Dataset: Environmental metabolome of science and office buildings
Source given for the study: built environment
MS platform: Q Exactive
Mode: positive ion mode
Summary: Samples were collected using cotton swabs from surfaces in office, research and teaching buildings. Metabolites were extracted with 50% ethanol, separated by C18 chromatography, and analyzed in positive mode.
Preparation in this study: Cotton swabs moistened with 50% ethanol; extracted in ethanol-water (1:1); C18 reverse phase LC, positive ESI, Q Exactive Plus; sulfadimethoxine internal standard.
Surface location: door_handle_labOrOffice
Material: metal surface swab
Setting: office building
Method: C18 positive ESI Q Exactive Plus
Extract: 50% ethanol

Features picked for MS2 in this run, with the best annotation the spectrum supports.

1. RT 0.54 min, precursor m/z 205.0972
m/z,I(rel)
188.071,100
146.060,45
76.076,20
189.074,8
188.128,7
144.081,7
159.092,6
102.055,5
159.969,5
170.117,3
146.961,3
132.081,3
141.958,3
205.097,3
C11H13N2O2+; most likely C11H12N2O2 as [M+H]+. No structure assigned. (p = 0.97).
Structure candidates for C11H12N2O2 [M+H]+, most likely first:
- Tryptophan, NC(Cc1c[nH]c2ccccc12)C(=O)O (0.42)
- 2-(1H-indol-3-ylmethylamino)acetic acid, O=C(O)CNCc1c[nH]c2ccccc12 (0.05)
- something else (0.53)
Annotated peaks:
- 205.097 precursor
- 188.071 C11H10NO2+
- 159.092 C10H11N2+
- 146.060 C9H8NO+
- 144.081 C10H10N+
- 102.055 C4H8NO2+

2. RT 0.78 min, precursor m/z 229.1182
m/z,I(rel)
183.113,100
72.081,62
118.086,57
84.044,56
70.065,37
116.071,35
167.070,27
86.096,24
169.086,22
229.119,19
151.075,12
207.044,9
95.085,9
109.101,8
Composition C10H17N2O4+; not identified further. (p = 1.00).
Annotated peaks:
- 229.119 precursor
- 183.113 C9H15N2O2+
- 169.086 C9H13O3+
- 167.070 C9H11O3+
- 151.075 C9H11O2+
- 118.086 C5H12NO2+
- 116.071 C5H10NO2+
- 109.101 C8H13+
- 95.085 C7H11+
- 86.096 C5H12N+
- 84.044 C4H6NO+
- 72.081 C4H10N+
- 70.065 C4H8N+

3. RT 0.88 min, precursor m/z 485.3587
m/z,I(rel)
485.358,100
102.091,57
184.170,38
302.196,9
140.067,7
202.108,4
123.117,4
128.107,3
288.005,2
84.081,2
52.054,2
C26H49N2O6+; most likely C26H48N2O6 as [M+H]+. No structure assigned. (p = 0.97).
Structure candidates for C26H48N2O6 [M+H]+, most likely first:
- CC1(C)CC(OC(=O)CCC(=O)OC2CC(C)(C)N(CCO)C(C)(C)C2)CC(C)(C)N1CCO (0.49)
- CCON1C(C)(C)CC(OC(=O)CCC(=O)OC2CC(C)(C)N(OCC)C(C)(C)C2)CC1(C)C (0.05)
- something else (0.46)
Annotated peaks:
- 485.358 precursor
- 302.196 C15H28NO5+
- 202.108 C9H16NO4+
- 184.170 C11H22NO+
- 128.107 C7H14NO+
- 123.117 C9H15+
- 102.091 C5H12NO+

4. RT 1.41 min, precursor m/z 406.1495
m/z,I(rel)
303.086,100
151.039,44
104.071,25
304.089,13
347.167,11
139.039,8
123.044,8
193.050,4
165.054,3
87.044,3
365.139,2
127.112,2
C20H24NO8+; most likely C20H23NO8 as [M+H]+. No structure assigned. Class: Flavonoids. (p = 0.94).
Structure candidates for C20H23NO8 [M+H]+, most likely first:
- O=C(O)CCCNCc1c(O)cc(O)c2c1OC(c1ccc(O)c(O)c1)C(O)C2 (in silico) (0.20)
- something else (0.80)
Annotated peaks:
- 303.086 C16H15O6+
- 193.050 C10H9O4+
- 151.039 C8H7O3+
- 139.039 C7H7O3+
- 123.044 C7H7O2+
- 104.071 C4H10NO2+

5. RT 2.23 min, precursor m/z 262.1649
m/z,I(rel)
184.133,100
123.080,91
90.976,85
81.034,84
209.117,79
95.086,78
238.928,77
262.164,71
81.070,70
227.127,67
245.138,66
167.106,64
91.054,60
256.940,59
Composition C12H24NO5+; not identified further. (p = 0.98).
Annotated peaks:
- 262.164 precursor
- 245.138 C12H21O5+
- 227.127 C12H19O4+
- 209.117 C12H17O3+
- 184.133 C10H18NO2+
- 167.106 C10H15O2+
- 123.080 C8H11O+
- 95.086 C7H11+
- 91.054 C7H7+
- 81.070 C6H9+
- 81.034 C5H5O+

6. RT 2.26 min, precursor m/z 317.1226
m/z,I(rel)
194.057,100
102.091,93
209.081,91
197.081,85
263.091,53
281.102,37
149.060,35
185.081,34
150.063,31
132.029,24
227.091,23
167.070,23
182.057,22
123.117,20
C14H21O8+; most likely C14H20O8 as [M+H]+. No structure assigned. (p = 0.94).
Annotated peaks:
- 281.102 C14H17O6+
- 263.091 C14H15O5+
- 227.091 C11H15O5+
- 209.081 C11H13O4+
- 197.081 C10H13O4+
- 194.057 C10H10O4+•
- 185.081 C9H13O4+
- 182.057 C9H10O4+•
- 167.070 C9H11O3+
- 149.060 C9H9O2+
- 123.117 C9H15+

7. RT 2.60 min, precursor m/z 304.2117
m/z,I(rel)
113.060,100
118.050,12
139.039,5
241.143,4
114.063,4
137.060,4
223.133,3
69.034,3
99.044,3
Best ion formula, uncertain: C15H30NO5+. (p = 0.84).
Annotated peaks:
- 241.143 C13H21O4+
- 139.039 C7H7O3+
- 113.060 C6H9O2+

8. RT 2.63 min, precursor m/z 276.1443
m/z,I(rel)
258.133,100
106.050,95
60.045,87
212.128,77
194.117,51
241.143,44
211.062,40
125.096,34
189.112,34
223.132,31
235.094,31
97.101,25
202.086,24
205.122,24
C12H22NO6+; most likely C12H21NO6 as [M+H]+. No structure assigned. (p = 0.96).
Structure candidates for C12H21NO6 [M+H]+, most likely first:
- O=C(O)CCCCCCCC(=O)NC(CO)C(=O)O (in silico) (0.19)
- something else (0.81)
Annotated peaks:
- 258.133 C12H20NO5+
- 212.128 C11H18NO3+
- 194.117 C11H16NO2+
- 189.112 C9H17O4+
- 125.096 C8H13O+
- 106.050 C3H8NO3+
- 97.101 C7H13+
- 60.045 C2H6NO+
